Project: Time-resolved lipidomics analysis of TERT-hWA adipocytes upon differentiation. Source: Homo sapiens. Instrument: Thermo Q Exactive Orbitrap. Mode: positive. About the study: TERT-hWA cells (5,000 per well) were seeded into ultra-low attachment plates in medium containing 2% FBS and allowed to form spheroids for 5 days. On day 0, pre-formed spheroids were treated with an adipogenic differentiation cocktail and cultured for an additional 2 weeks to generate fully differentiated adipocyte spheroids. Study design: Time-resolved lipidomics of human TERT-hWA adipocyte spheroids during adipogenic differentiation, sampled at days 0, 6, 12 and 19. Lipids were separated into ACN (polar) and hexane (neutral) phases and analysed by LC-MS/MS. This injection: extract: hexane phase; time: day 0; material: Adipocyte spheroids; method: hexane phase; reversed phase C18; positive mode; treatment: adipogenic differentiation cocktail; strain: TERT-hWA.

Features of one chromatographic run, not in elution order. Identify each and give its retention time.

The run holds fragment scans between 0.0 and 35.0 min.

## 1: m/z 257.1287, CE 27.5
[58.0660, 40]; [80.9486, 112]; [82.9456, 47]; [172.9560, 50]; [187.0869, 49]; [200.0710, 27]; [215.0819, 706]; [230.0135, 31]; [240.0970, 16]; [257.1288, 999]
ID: Composition C15H17N2O2+; not identified further. Retention 1.0 min.
Assigned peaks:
257.1288 = C15H17N2O2+ precursor
215.0819 = C12H11N2O2+ (C3H6 lost)
187.0869 = C11H11N2O+ (C4H6O lost)
58.0660 = C3H8N+ (C12H9NO2 lost)

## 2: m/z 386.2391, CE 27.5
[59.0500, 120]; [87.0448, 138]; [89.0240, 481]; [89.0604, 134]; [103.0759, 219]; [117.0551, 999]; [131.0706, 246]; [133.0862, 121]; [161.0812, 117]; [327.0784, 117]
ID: C16H36NO9+; most likely C16H32O9 as [M+NH4]+. No structure assigned. Likely class: Carboxylic acids and derivatives. Retention 0.9 min.
Assigned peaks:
161.0812 = C7H13O4+
133.0862 = C6H13O3+
131.0706 = C6H11O3+
117.0551 = C5H9O3+
103.0759 = C5H11O2+
89.0604 = C4H9O2+
89.0240 = C3H5O3+
87.0448 = C4H7O2+
59.0500 = C3H7O+
Structure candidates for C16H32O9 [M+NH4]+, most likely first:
CCOC(=O)COCCOCCOCCOCCOCCOCCO (0.07)
COCCOCCOCCOCCOCCOCCOCCC(=O)O (0.05)
CCOC(=O)OCCOCCOCCOCCOCCOCCOC (0.03)
none of these (0.85)

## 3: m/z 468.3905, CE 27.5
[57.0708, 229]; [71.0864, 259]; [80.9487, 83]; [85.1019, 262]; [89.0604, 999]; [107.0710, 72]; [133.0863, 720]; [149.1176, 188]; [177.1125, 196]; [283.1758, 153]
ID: C24H54NO7+; most likely C24H50O7 as [M+NH4]+. No structure assigned. Likely class: Organooxygen compounds. Retention 3.1 min.
Assigned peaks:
283.1758 = C12H27O7+ (C12H27N lost)
149.1176 = C7H17O3+
107.0710 = C4H11O3+
85.1019 = C6H13+
71.0864 = C5H11+
57.0708 = C4H9+
Structure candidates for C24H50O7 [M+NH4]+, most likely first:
Hexaethylene glycol monododecyl ether, CCCCCCCCCCCCOCCOCCOCCOCCOCCOCCO (0.53)
none of these (0.47)

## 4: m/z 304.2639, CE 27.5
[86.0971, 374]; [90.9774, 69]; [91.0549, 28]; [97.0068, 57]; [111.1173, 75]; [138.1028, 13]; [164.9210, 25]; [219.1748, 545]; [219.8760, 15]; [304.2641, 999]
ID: C20H34NO+; most likely C20H33NO as [M+H]+. No structure assigned. Retention 1.8 min.
Assigned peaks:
304.2641 = C20H34NO+ precursor
219.1748 = C15H23O+ (C5H11N lost)
111.1173 = C8H15+ (C12H19NO lost)
91.0549 = C7H7+
86.0971 = C5H12N+
Structure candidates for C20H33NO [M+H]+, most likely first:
CC(C)(C)CC(C)(C)c1ccc(O)c(CN2CCCCC2)c1 (0.10)
2,4-ditert-butyl-6-(piperidin-1-ylmethyl)phenol, CC(C)(C)c1cc(CN2CCCCC2)c(O)c(C(C)(C)C)c1 (0.05)
2,6-ditert-butyl-4-(piperidin-1-ylmethyl)phenol, CC(C)(C)c1cc(CN2CCCCC2)cc(C(C)(C)C)c1O (0.04)
none of these (0.81)

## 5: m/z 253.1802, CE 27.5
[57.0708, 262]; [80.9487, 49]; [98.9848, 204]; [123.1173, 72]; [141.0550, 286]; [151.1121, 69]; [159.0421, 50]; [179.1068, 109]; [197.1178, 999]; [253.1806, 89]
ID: C15H25O3+; most likely C15H24O3 as [M+H]+. No structure assigned. Retention 1.4 min.
Assigned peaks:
253.1806 = C15H25O3+ precursor
197.1178 = C11H17O3+ (C4H8 lost)
179.1068 = C11H15O2+ (C4H10O lost)
151.1121 = C10H15O+ (C5H10O2 lost)
141.0550 = C7H9O3+ (C8H16 lost)
123.1173 = C9H15+ (C6H10O3 lost)
57.0708 = C4H9+ (C11H16O3 lost)

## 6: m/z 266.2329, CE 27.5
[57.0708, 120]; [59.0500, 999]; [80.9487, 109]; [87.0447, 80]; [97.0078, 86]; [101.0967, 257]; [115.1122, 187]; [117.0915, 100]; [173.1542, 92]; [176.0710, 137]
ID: C13H32NO4+; most likely C13H28O4 as [M+NH4]+. No structure assigned. Likely class: Organooxygen compounds. Retention 1.1 min.
Assigned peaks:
173.1542 = C10H21O2+ (C3H11NO2 lost)
117.0915 = C6H13O2+ (C7H19NO2 lost)
115.1122 = C7H15O+ (C6H17NO3 lost)
101.0967 = C6H13O+ (C7H19NO3 lost)
87.0447 = C4H7O2+ (C9H25NO2 lost)
59.0500 = C3H7O+
57.0708 = C4H9+
Structure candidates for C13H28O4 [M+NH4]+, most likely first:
Tri(propylene glycol) butyl ether, CCCCOCC(C)OCC(C)OCC(C)O (0.16)
3-[3-(3-butoxypropoxy)propoxy]propan-1-ol, CCCCOCCCOCCCOCCCO (0.14)
2-[2-(2-butoxypropoxy)propoxy]propan-1-ol, CCCCOC(C)COC(C)COC(C)CO (0.03)
none of these (0.67)

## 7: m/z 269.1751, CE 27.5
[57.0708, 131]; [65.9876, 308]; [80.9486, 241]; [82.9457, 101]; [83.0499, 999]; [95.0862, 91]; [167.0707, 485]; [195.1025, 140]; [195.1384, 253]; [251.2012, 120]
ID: Composition C15H25O4+; not identified further. Retention 1.2 min.
Assigned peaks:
195.1384 = C12H19O2+ (C3H6O2 lost)
195.1025 = C11H15O3+ (C4H10O lost)
167.0707 = C9H11O3+ (C6H14O lost)
95.0862 = C7H11+ (C8H14O4 lost)
83.0499 = C5H7O+ (C10H18O3 lost)
57.0708 = C4H9+

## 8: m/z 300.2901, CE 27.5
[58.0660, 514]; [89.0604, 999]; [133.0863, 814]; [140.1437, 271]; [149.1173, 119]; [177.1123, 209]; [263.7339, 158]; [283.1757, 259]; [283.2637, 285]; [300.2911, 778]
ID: Composition C18H38NO2+; not identified further. Retention 1.1 min.
Assigned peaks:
300.2911 = C18H38NO2+ precursor
283.2637 = C18H35O2+ (NH3 lost)
140.1437 = C9H18N+ (C9H20O2 lost)
58.0660 = C3H8N+

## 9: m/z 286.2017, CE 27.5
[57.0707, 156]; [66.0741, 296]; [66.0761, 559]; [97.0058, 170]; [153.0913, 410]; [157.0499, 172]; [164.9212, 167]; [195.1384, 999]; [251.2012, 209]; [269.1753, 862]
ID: C15H28NO4+; most likely C15H24O4 as [M+NH4]+. No structure assigned. Retention 1.2 min.
Assigned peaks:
269.1753 = C15H25O4+ (NH3 lost)
195.1384 = C12H19O2+ (C3H9NO2 lost)
157.0499 = C7H9O4+ (C8H19N lost)
153.0913 = C9H13O2+ (C6H15NO2 lost)
57.0707 = C4H9+

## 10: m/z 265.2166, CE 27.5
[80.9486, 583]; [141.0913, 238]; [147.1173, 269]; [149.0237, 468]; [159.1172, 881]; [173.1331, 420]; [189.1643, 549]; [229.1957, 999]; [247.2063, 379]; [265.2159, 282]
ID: Composition C17H29O2+; not identified further. Retention 1.6 min.
Assigned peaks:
265.2159 = C17H29O2+ precursor
247.2063 = C17H27O+ (H2O lost)
229.1957 = C17H25+ (2 H2O lost)
189.1643 = C14H21+ (C3H8O2 lost)
147.1173 = C11H15+ (C6H14O2 lost)
141.0913 = C8H13O2+ (C9H16 lost)

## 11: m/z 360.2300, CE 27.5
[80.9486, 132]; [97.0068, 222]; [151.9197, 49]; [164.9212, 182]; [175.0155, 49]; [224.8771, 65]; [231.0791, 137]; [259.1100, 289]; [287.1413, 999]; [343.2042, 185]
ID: Composition C18H35NO4P+; not identified further. Another ion of the same compound would help confirm this. Retention 2.7 min.
Assigned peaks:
343.2042 = C18H32O4P+ (NH3 lost)
287.1413 = C14H24O4P+ (C4H11N lost)
259.1100 = C12H20O4P+ (C6H15N lost)
231.0791 = C10H16O4P+ (C8H19N lost)
175.0155 = C6H8O4P+ (C12H27N lost)

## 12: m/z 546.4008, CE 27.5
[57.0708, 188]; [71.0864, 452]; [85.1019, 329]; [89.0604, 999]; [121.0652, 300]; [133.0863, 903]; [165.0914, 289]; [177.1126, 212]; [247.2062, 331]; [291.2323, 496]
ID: C29H56NO8+; most likely C29H52O8 as [M+NH4]+. No structure assigned. Likely class: Phenol ethers. Retention 2.4 min.
Assigned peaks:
291.2323 = C19H31O2+
247.2062 = C17H27O+
165.0914 = C10H13O2+
121.0652 = C8H9O+
85.1019 = C6H13+
71.0864 = C5H11+
57.0708 = C4H9+
Structure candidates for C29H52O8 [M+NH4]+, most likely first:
CCCCCCCCCc1ccc(OCCOCCOCCOCCOCCOCCOCCO)cc1 (0.49)
CCCCCCC(C)(C)c1ccc(OCCOCCOCCOCCOCCOCCOCCO)cc1 (0.06)
CCC(C)CCC(CC)c1ccc(OCCOCCOCCOCCOCCOCCOCCO)cc1 (0.05)
CC(C)CCCCCCc1ccc(OCCOCCOCCOCCOCCOCCOCCO)cc1 (0.03)
none of these (0.37)

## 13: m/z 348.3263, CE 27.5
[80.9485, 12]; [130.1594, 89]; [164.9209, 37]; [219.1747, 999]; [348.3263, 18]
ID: Composition C23H42NO+; not identified further. Likely class: Benzene and substituted derivatives. Retention 1.0 min.
Assigned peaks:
348.3263 = C23H42NO+ precursor
219.1747 = C15H23O+ (C8H19N lost)
130.1594 = C8H20N+

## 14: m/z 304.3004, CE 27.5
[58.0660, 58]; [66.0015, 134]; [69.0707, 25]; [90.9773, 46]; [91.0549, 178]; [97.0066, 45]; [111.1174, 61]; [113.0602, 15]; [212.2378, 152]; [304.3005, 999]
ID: Composition C21H38N+; not identified further. Likely class: Benzene and substituted derivatives. Retention 1.4 min.
Assigned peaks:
304.3005 = C21H38N+ precursor
212.2378 = C14H30N+ (C7H8 lost)
111.1174 = C8H15+ (C13H23N lost)
91.0549 = C7H7+
69.0707 = C5H9+
58.0660 = C3H8N+

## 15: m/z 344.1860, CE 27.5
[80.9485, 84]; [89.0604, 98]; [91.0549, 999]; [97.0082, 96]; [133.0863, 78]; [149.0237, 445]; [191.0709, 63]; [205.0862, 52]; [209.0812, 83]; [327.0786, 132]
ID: C20H26NO4+; most likely C20H22O4 as [M+NH4]+. No structure assigned. Likely class: Benzene and substituted derivatives. Retention 1.7 min.
Assigned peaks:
209.0812 = C11H13O4+ (C9H13N lost)
205.0862 = C12H13O3+ (C8H13NO lost)
191.0709 = C11H11O3+ (C9H15NO lost)
149.0237 = C8H5O3+ (C12H21NO lost)
91.0549 = C7H7+
Structure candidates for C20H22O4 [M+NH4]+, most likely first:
3-O-(1-phenylpropyl) 1-O-propyl benzene-1,3-dicarboxylate, CCCOC(=O)c1cccc(C(=O)OC(CC)c2ccccc2)c1 (0.05)
bis(1-phenylpropyl), CCC(OC(=O)C(=O)OC(CC)c1ccccc1)c1ccccc1 (0.04)
CCCOC(=O)c1ccccc1C(=O)OC(CC)c1ccccc1 (in silico) (0.03)
none of these (0.88)

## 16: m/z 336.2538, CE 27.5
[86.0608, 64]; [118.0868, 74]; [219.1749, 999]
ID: Composition C20H34NO3+; not identified further. Retention 0.9 min.
Assigned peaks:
219.1749 = C15H23O+ (C5H11NO2 lost)
118.0868 = C5H12NO2+
86.0608 = C4H8NO+

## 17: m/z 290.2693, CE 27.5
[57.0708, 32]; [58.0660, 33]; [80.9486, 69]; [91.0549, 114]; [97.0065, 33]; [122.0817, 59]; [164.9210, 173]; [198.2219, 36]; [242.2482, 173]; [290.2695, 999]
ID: Composition C16H36NO3+; not identified further. Likely class: Organonitrogen compounds. Retention 1.0 min.
Assigned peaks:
290.2695 = C16H36NO3+ precursor
242.2482 = C15H32NO+ (CH4O2 lost)
198.2219 = C13H28N+ (C3H8O3 lost)
122.0817 = C4H12NO3+ (C12H24 lost)
91.0549 = C7H7+ (C9H29NO3 lost)
58.0660 = C3H8N+
57.0708 = C4H9+
Structure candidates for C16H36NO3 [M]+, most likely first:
dodecyl-hydroxy-bis(2-hydroxyethyl)azanium, CCCCCCCCCCCC[N+](O)(CCO)CCO (0.30)
CCCCCCCCCCCC[N+](CO)(CO)CCO (in silico) (0.08)
none of these (0.62)

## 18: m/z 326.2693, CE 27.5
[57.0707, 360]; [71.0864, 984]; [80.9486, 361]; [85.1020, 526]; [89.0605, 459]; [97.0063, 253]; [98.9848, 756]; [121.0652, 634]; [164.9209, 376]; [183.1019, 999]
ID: C19H36NO3+; most likely C19H32O3 as [M+NH4]+. No structure assigned. Retention 2.7 min.
Assigned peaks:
183.1019 = C10H15O3+ (C9H21N lost)
121.0652 = C8H9O+
85.1020 = C6H13+
71.0864 = C5H11+
57.0707 = C4H9+
Structure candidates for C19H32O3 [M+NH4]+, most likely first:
2-[2-[4-(2-methyloctan-2-yl)phenoxy]ethoxy]ethanol, CCCCCCC(C)(C)c1ccc(OCCOCCO)cc1 (0.15)
2-[2-(4-nonylphenoxy)ethoxy]ethanol, CCCCCCCCCc1ccc(OCCOCCO)cc1 (0.07)
2-[2-(4-nonan-2-ylphenoxy)ethoxy]ethanol, CCCCCCCC(C)c1ccc(OCCOCCO)cc1 (0.03)
none of these (0.75)

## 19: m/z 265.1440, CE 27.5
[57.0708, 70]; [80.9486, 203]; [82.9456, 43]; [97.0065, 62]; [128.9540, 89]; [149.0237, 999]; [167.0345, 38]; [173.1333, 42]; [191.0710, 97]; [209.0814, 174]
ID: C15H21O4+; most likely C15H20O4 as [M+H]+. No structure assigned. Likely class: Benzene and substituted derivatives. Retention 1.9 min.
Assigned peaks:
209.0814 = C11H13O4+ (C4H8 lost)
191.0710 = C11H11O3+ (C4H10O lost)
173.1333 = C13H17+ (C2H4O4 lost)
149.0237 = C8H5O3+ (C7H16O lost)
57.0708 = C4H9+

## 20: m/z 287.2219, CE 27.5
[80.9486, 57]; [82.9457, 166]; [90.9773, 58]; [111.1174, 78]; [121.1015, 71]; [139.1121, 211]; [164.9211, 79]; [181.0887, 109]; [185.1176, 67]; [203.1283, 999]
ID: C16H31O4+; most likely C16H30O4 as [M+H]+. No structure assigned. Likely class: Fatty Acyls. Retention 2.4 min.
Assigned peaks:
203.1283 = C10H19O4+ (C6H12 lost)
185.1176 = C10H17O3+ (C6H14O lost)
139.1121 = C9H15O+ (C7H16O3 lost)
121.1015 = C9H13+ (C7H18O4 lost)
111.1174 = C8H15+ (C8H16O4 lost)

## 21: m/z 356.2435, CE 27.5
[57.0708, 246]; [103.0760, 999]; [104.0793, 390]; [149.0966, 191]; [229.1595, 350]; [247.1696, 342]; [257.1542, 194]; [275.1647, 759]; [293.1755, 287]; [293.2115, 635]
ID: C19H34NO5+; most likely C19H30O5 as [M+NH4]+. No structure assigned. Retention 1.4 min.
Assigned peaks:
293.2115 = C18H29O3+ (CH5NO2 lost)
293.1755 = C17H25O4+ (C2H9NO lost)
275.1647 = C17H23O3+ (C2H11NO2 lost)
257.1542 = C17H21O2+ (C2H13NO3 lost)
247.1696 = C16H23O2+ (C3H11NO3 lost)
229.1595 = C16H21O+ (C3H13NO4 lost)
149.0966 = C10H13O+
103.0760 = C5H11O2+
57.0708 = C4H9+

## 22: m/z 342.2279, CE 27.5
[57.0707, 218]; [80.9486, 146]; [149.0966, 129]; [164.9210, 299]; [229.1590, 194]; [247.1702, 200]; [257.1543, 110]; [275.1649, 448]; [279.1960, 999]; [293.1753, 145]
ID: C18H32NO5+; most likely C18H28O5 as [M+NH4]+. No structure assigned. Retention 1.2 min.
Assigned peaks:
293.1753 = C17H25O4+ (CH7NO lost)
279.1960 = C17H27O3+ (CH5NO2 lost)
275.1649 = C17H23O3+ (CH9NO2 lost)
257.1543 = C17H21O2+ (CH11NO3 lost)
247.1702 = C16H23O2+ (C2H9NO3 lost)
229.1590 = C16H21O+ (C2H11NO4 lost)
149.0966 = C10H13O+ (C8H19NO4 lost)
57.0707 = C4H9+

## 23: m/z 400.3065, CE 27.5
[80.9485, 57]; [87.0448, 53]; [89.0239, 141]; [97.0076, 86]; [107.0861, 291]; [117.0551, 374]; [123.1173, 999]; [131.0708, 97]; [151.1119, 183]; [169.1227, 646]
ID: Best ion formula, uncertain: C22H42NO5+. Retention 1.0 min.
Assigned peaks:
169.1227 = C10H17O2+
151.1119 = C10H15O+
131.0708 = C6H11O3+
123.1173 = C9H15+
117.0551 = C5H9O3+
107.0861 = C8H11+
89.0239 = C3H5O3+
87.0448 = C4H7O2+

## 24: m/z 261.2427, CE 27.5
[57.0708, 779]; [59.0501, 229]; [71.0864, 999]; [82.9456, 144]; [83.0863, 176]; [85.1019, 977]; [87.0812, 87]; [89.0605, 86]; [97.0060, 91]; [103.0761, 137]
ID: C15H33O3+; most likely C15H32O3 as [M+H]+. No structure assigned. Likely class: Organooxygen compounds. Retention 2.3 min.
Assigned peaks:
103.0761 = C5H11O2+ (C10H22O lost)
87.0812 = C5H11O+ (C10H22O2 lost)
85.1019 = C6H13+ (C9H20O3 lost)
83.0863 = C6H11+ (C9H22O3 lost)
71.0864 = C5H11+ (C10H22O3 lost)
59.0501 = C3H7O+
57.0708 = C4H9+
Structure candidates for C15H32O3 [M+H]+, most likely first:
2-(2-undecoxyethoxy)ethanol, CCCCCCCCCCCOCCOCCO (0.08)
1-[2-(2-methoxyethoxy)ethoxy]decane, CCCCCCCCCCOCCOCCOC (0.06)
2-(1-decoxypropan-2-yloxy)ethanol, CCCCCCCCCCOCC(C)OCCO (0.04)
CCCCCCCCCCOCCOCC(C)O (in silico) (0.03)
none of these (0.79)

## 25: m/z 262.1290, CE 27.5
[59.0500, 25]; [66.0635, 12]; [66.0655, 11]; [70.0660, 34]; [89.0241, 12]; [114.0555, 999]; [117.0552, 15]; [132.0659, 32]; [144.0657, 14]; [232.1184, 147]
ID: Composition C11H20NO6+; not identified further. Retention 1.0 min.
Assigned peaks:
232.1184 = C10H18NO5+ (CH2O lost)
114.0555 = C5H8NO2+ (C6H12O4 lost)

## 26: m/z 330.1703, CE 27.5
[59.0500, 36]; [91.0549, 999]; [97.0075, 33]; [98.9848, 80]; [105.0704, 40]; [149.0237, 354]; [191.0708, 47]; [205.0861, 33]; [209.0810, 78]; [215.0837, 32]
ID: Composition C19H24NO4+; not identified further. Likely class: Benzene and substituted derivatives. Retention 1.7 min.
Assigned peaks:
209.0810 = C11H13O4+ (C8H11N lost)
191.0708 = C11H11O3+ (C8H13NO lost)
149.0237 = C8H5O3+ (C11H19NO lost)
105.0704 = C8H9+
91.0549 = C7H7+

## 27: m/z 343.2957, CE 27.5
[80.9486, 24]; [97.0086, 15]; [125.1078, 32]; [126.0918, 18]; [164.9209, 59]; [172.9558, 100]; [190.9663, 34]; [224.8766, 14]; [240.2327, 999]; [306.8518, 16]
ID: Composition C19H39N2O3+; not identified further. Likely class: Carboxylic acids and derivatives. Retention 1.0 min.
Assigned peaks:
240.2327 = C15H30NO+ (C4H9NO2 lost)

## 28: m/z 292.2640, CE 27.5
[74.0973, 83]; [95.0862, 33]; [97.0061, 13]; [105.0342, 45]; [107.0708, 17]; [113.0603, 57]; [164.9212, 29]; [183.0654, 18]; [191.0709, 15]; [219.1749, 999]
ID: Composition C19H34NO+; not identified further. Likely class: Benzene and substituted derivatives. Retention 0.9 min.
Assigned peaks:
219.1749 = C15H23O+ (C4H11N lost)
105.0342 = C7H5O+ (C12H29N lost)
74.0973 = C4H12N+

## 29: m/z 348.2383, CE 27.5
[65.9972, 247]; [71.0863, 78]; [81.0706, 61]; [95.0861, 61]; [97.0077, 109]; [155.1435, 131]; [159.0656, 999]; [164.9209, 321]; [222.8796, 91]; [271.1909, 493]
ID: Composition C17H34NO6+; not identified further. Likely class: Glycerolipids. Retention 2.3 min.
Assigned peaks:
271.1909 = C15H27O4+ (C2H7NO2 lost)
159.0656 = C7H11O4+ (C10H23NO2 lost)
155.1435 = C10H19O+ (C7H15NO5 lost)
95.0861 = C7H11+
81.0706 = C6H9+
71.0863 = C5H11+

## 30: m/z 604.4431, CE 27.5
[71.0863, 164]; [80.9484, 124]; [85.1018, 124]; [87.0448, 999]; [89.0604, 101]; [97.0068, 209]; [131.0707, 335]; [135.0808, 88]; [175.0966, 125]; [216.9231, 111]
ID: C32H62NO9+; most likely C32H58O9 as [M+NH4]+. No structure assigned. Retention 3.1 min.
Assigned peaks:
175.0966 = C8H15O4+
135.0808 = C9H11O+
131.0707 = C6H11O3+
87.0448 = C4H7O2+
85.1018 = C6H13+
71.0863 = C5H11+
